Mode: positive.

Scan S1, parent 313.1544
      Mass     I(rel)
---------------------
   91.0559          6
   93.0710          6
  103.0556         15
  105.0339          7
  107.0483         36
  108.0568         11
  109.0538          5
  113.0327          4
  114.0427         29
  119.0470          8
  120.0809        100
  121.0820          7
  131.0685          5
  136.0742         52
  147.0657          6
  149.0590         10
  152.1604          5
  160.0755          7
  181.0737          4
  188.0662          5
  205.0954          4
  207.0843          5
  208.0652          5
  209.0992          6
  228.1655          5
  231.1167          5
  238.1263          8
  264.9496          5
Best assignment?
Likely formula C18H20N2O3 ([M+H]+, ion C18H21N2O3+). Likely class: Carboxylic acids and derivatives. (p = 0.90). Eluted at 3.2 min.
Candidates for C18H20N2O3 [M+H]+, with the chance of each: Phe-Phe, NC(Cc1ccccc1)C(=O)NC(Cc1ccccc1)C(=O)O 0.38; none of these 0.62

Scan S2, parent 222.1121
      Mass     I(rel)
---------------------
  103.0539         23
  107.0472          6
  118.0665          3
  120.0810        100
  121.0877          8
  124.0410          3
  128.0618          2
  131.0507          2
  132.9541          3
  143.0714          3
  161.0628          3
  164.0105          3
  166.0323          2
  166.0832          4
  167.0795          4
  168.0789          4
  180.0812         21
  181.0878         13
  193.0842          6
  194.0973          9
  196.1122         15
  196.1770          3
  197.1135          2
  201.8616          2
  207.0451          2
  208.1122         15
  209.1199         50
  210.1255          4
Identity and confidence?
Likely formula C12H15NO3 ([M+H]+, ion C12H16NO3+). (p = 0.92). Eluted at 3.4 min.
Candidates for C12H15NO3 [M+H]+, with the chance of each: 3-phenyl-2-(propanoylamino)propanoic acid, CCC(=O)NC(Cc1ccccc1)C(=O)O 0.16; none of these 0.84

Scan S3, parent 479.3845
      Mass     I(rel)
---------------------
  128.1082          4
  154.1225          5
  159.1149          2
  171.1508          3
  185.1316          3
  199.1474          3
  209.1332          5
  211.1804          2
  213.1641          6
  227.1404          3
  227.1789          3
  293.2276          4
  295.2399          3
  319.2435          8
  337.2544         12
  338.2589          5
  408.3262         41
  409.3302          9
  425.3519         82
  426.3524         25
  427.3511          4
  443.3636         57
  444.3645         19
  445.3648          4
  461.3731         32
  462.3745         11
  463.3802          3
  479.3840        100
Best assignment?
[M+H]+ of C28H50N2O4. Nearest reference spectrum Putrescine-CA, CC(CCC(=O)NCCCCN)C1CCC2C3C(O)CC4CC(O)CCC4(C)C3CC(O)C12C; the fit is partial, so an isomer is as likely. Eluted at 4.4 min.

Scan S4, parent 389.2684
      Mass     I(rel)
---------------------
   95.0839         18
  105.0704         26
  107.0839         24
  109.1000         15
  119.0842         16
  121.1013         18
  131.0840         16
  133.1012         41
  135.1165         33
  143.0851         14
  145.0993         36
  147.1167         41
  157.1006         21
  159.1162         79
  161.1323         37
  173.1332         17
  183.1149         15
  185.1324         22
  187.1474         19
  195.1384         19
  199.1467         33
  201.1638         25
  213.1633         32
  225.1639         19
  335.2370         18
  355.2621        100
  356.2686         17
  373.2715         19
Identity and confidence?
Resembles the [M+H-2H2O]+ spectrum of 3a,4b,7a-trihydroxy-5b-cholanoic acid (CC(CCC(=O)O)C1CCC2C3C(O)CC4C(O)C(O)CCC4(C)C3CCC12C, m/z 373.2737); the precursor differs by +O. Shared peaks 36, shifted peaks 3. That gives C24H37O4+. Probably an extra oxygen (hydroxylated or oxidized form); the site is not known. Treat the relationship as a lead only. Eluted at 5.0 min.

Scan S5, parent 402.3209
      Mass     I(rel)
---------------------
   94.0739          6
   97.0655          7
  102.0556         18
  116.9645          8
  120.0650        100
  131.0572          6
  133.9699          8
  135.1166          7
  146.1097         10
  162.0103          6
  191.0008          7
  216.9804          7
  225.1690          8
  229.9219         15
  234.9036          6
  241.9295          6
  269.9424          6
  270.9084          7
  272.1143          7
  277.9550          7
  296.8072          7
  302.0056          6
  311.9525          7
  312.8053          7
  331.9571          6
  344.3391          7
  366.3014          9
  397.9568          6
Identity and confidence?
Ion formula C22H44NO5+; adduct and structure open. (p = 0.96). Eluted at 6.3 min.

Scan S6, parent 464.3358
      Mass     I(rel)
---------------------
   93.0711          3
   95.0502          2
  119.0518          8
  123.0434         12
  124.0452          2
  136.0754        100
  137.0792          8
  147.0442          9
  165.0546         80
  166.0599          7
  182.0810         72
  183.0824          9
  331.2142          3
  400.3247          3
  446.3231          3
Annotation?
Likely formula C27H45NO5 ([M+H]+, ion C27H46NO5+). (p = 0.98). Eluted at 6.6 min.

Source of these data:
Sample origin: Mus musculus
MS platform: impact
Method: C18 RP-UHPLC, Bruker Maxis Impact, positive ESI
Health: healthy
Material: caecum tissue
Extract: methanol-water (1:1)
Dataset: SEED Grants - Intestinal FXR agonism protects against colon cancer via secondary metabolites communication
